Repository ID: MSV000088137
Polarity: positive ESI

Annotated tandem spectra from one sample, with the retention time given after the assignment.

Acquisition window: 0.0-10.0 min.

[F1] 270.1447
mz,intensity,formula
55.0547,3,C4H7+
70.0654,5,C4H8N+
83.0492,2,C5H7O+
84.0808,2,C5H10N+
86.0965,3,C5H12N+
87.0441,3,C4H7O2+
98.0601,2,C5H8NO+
101.0598,5,C5H9O2+
116.0707,6,C5H10NO2+
127.0391,6,C6H7O3+
129.1023,2,C6H13N2O+
152.0820,20,C7H10N3O+
153.0852,1,
169.0972,2,C8H13N2O2+
170.0928,4,C7H12N3O2+
180.1018,2,C10H14NO2+ loss of C2H6N2O2
183.1493,2,C10H19N2O+ loss of C2HNO3
184.0970,2,C9H14NO3+ loss of C3H6N2O
196.1084,2,C9H14N3O2+ loss of C3H6O2
211.1443,9,C11H19N2O2+ loss of CHNO2
234.1233,3,C12H16N3O2+ loss of 2 H2O
251.1388,2,
252.1224,2,
252.1339,12,C12H18N3O3+ loss of H2O
253.1177,3,C12H17N2O4+ loss of NH3
253.1657,2,
254.0656,2,
270.1445,100,precursor
[F2] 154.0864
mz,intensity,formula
67.0546,24,C5H7+ loss of C3H5NO2
70.0654,10,C4H8N+ loss of C4H4O2
72.9374,27,
81.0700,14,C6H9+ loss of C2H3NO2
87.0441,23,C4H7O2+ loss of C4H5N
90.9478,9,
93.0700,15,C7H9+ loss of CH3NO2
94.0652,61,C6H8N+ loss of C2H4O2
95.0492,26,C6H7O+ loss of C2H5NO
95.0856,23,C7H11+ loss of CHNO2
97.0285,10,C5H5O2+ loss of C3H7N
97.0649,30,C6H9O+ loss of C2H3NO
99.0441,19,C5H7O2+ loss of C3H5N
109.0650,27,C7H9O+ loss of CH3NO
109.1013,14,
111.0805,10,C7H11O+ loss of HNCO
112.0758,100,C6H10NO+ loss of C2H2O
113.0599,10,C6H9O2+ loss of C2H3N
113.9639,69,
114.0916,50,
127.0869,11,
131.9747,14,
135.0920,9,
136.0762,12,C8H10NO+ loss of H2O
137.0601,18,C8H9O2+ loss of NH3
137.0712,15,
149.9617,10,
154.0864,57,precursor
[F3] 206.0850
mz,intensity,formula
55.0184,15,C3H3O+
58.0656,7,C3H8N+
67.0546,2,
69.0702,3,
73.0110,3,
75.0265,3,
87.0265,9,C4H7S+
89.0057,8,C3H5OS+
100.0757,90,C5H10NO+
101.0421,34,C5H9S+
101.0790,6,
116.0530,23,C5H10NS+ loss of C3H6O3
128.0533,2,
129.0371,95,C6H9OS+ loss of C2H7NO2
130.0405,8,
134.0637,4,C5H12NOS+ loss of C3H4O2
146.0637,100,C6H12NOS+ loss of C2H4O2
147.0478,29,C6H11O2S+ loss of C2H5NO
147.0671,6,
147.0807,3,
148.0513,2,
148.0595,2,
149.0964,6,
162.0551,2,
178.0503,3,
184.9698,7,
188.0746,18,C8H14NO2S+ loss of H2O
[F4] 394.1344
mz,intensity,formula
60.0448,14,C2H6NO+
84.0445,8,C4H6NO+
84.0809,10,C5H10N+
85.0285,10,C4H5O2+
86.0965,13,C5H12N+
120.0447,10,C7H6NO+
122.0603,10,C7H8NO+
123.0442,6,C7H7O2+
126.0553,7,C6H8NO2+
130.0502,7,C5H8NO3+
132.1023,10,C6H14NO2+
134.0603,14,C8H8NO+
136.0397,7,C7H6NO2+
150.0551,28,C8H8NO2+
151.0392,44,C8H7O3+
152.0708,7,C8H10NO2+
178.0501,40,C9H8NO3+
179.0341,100,C9H7O4+
180.0374,10,
182.0450,16,C8H8NO4+
196.0609,34,C9H10NO4+
220.0605,9,
238.0710,22,
256.0814,9,C11H14NO6+
298.0929,6,C13H16NO7+ loss of C2H8O4
316.1028,11,C13H18NO8+ loss of C2H6O3
358.1135,18,C15H20NO9+ loss of 2 H2O
376.1240,18,C15H22NO10+ loss of H2O
[F5] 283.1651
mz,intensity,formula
55.0547,5,C4H7+
59.0496,1,C3H7O+
70.0654,1,C4H8N+
72.0810,1,C4H10N+
83.0605,17,C4H7N2+
84.0809,1,
89.0597,1,
100.0756,1,C5H10NO+
101.0598,8,C5H9O2+
103.0388,1,C4H7O3+
105.0700,1,
111.0441,2,C6H7O2+
114.0915,1,C6H12NO+
123.0555,9,C6H7N2O+
133.0864,1,
140.0709,1,C7H10NO2+
141.0662,4,C6H9N2O2+
142.0502,1,C6H8NO3+
164.0705,1,
165.0547,1,C9H9O3+
183.1131,21,C9H15N2O2+
184.1167,2,
239.1492,1,
240.1338,1,
265.1182,1,
265.1548,1,C14H21N2O3+ loss of H2O
266.1017,1,
283.1653,100,precursor
[F6] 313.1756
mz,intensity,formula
55.0547,4,C4H7+
70.0654,10,C4H8N+
72.0810,3,C4H10N+
83.0492,3,C5H7O+
83.0605,3,C4H7N2+
84.0809,5,C5H10N+
86.0964,3,C5H12N+
95.0603,2,C5H7N2+
101.0598,4,C5H9O2+
110.0713,2,
116.0709,4,C5H10NO2+
140.0709,4,C7H10NO2+
149.0599,4,C9H9O2+
152.0704,2,C8H10NO2+
167.1181,4,C9H15N2O+
169.1338,4,C9H17N2O+
183.1131,4,C9H15N2O2+
188.1285,2,C9H18NO3+
195.1131,4,C10H15N2O2+
197.1289,2,C10H17N2O2+
213.1232,5,C10H17N2O3+
225.1236,4,C11H17N2O3+ loss of C4H8O2
267.1704,25,C14H23N2O3+ loss of CH2O2
268.1736,3,
269.1131,4,C12H17N2O5+ loss of C3H8
286.1523,6,C13H22N2O5+•
297.1806,2,
313.1758,100,precursor
[F7] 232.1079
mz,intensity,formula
55.0547,5,C4H7+
70.0654,5,C4H8N+
72.0811,29,C4H10N+
76.0395,48,C2H6NO2+
81.0336,5,C5H5O+
86.0965,9,
87.0441,4,C4H7O2+
95.0490,6,C6H7O+
99.0440,5,C5H7O2+
100.0757,44,C5H10NO+
101.0598,10,C5H9O2+
109.0649,5,C7H9O+
111.0805,7,C7H11O+
113.0601,9,C6H9O2+
114.0551,6,C5H8NO2+
115.0868,6,
127.0754,4,C7H11O2+
130.0654,69,C9H8N+
131.0687,6,
151.0755,5,C9H11O2+ loss of C3H3N3
155.0707,4,
168.1022,24,
179.0707,4,
191.9348,4,
196.0974,15,
197.0810,5,
214.1077,16,
232.1079,100,precursor
[F8] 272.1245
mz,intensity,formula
70.0654,24,C4H8N+
72.0811,16,C4H10N+
81.0337,7,C5H5O+
84.0445,8,C4H6NO+
84.0809,14,C5H10N+
86.0966,15,C5H12N+
100.0757,7,C5H10NO+
101.0598,6,C5H9O2+
116.0708,28,C5H10NO2+
126.0916,13,C7H12NO+
127.0393,21,C6H7O3+
127.0868,9,C6H11N2O+
128.0709,7,C6H10NO2+
129.1024,9,C6H13N2O+
130.0866,20,C6H12NO2+
133.0321,10,
146.0927,11,C5H12N3O2+
155.0817,7,C7H11N2O2+
158.0924,27,C6H12N3O2+
173.0923,12,C7H13N2O3+ loss of C4H5NO2
180.1134,9,C9H14N3O+ loss of C2H4O4
186.0876,7,C7H12N3O3+ loss of C4H6O2
225.1232,6,
226.1186,6,C10H16N3O3+ loss of CH2O2
242.1137,7,C10H16N3O4+ loss of CH2O
254.1137,9,C11H16N3O4+ loss of H2O
255.1335,8,
272.1242,100,precursor
[F9] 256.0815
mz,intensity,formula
70.0654,6,C4H8N+
89.0598,100,C4H9O2+
90.0631,6,
100.0758,8,C5H10NO+
101.0598,4,C5H9O2+
122.0602,5,C7H8NO+
126.0375,9,
126.0552,4,
133.0862,57,
140.0345,4,
150.0553,15,C8H8NO2+
151.0967,5,
155.0532,6,
160.0757,5,C10H10NO+ loss of CH4O5
167.0858,19,
168.0656,9,C8H10NO3+ loss of C3H4O3
177.1123,8,
192.0660,5,C10H10NO3+ loss of CH2O2 + H2O
196.0609,48,C9H10NO4+ loss of C2H4O2
197.0643,5,
210.0766,7,C10H12NO4+ loss of CH2O2
214.0713,28,C9H12NO5+ loss of C2H2O
227.1755,5,
229.0645,9,
238.1073,4,
239.1489,60,
240.1522,5,
256.0819,4,precursor

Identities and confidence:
F1 (270.1447): Tentative composition C12H20N3O4+. Retention 0.8 min.
F2 (154.0864): Composition C8H12NO2+; not identified further. Estimated probability 0.98. Retention 1.1 min.
F3 (206.0850): Ion C8H16NO3S+, likely [M+H]+ of C8H15NO3S; structure open. Likely class: Carboxylic acids and derivatives. Retention 1.4 min.
Candidates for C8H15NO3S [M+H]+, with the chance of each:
- 3-[(2R)-2-acetamidopropyl]sulfanylpropanoic acid, CC(=O)NC(C)CSCCC(=O)O (0.12)
- 3-(3-acetamidopropylsulfanyl)propanoic acid, CC(=O)NCCCSCCC(=O)O (0.08)
- not listed (0.80)
F4 (394.1344): Composition C15H24NO11+; not identified further. Estimated probability 1.00. Retention 0.4 min.
F5 (283.1651): Tentative composition C14H23N2O4+. Estimated probability 0.64. Retention 1.2 min.
F6 (313.1756): Ion C15H25N2O5+, likely [M+H]+ of C15H24N2O5; structure open. Estimated probability 0.75. Retention 0.7 min.
F7 (232.1079): Composition C12H14N3O2+; not identified further. Estimated probability 0.99. Retention 1.3 min.
F8 (272.1245): Ion C11H18N3O5+, likely [M+H]+ of C11H17N3O5; structure open. Retention 0.5 min.
F9 (256.0815): Composition C11H14NO6+; not identified further. Estimated probability 0.99. Retention 1.1 min.
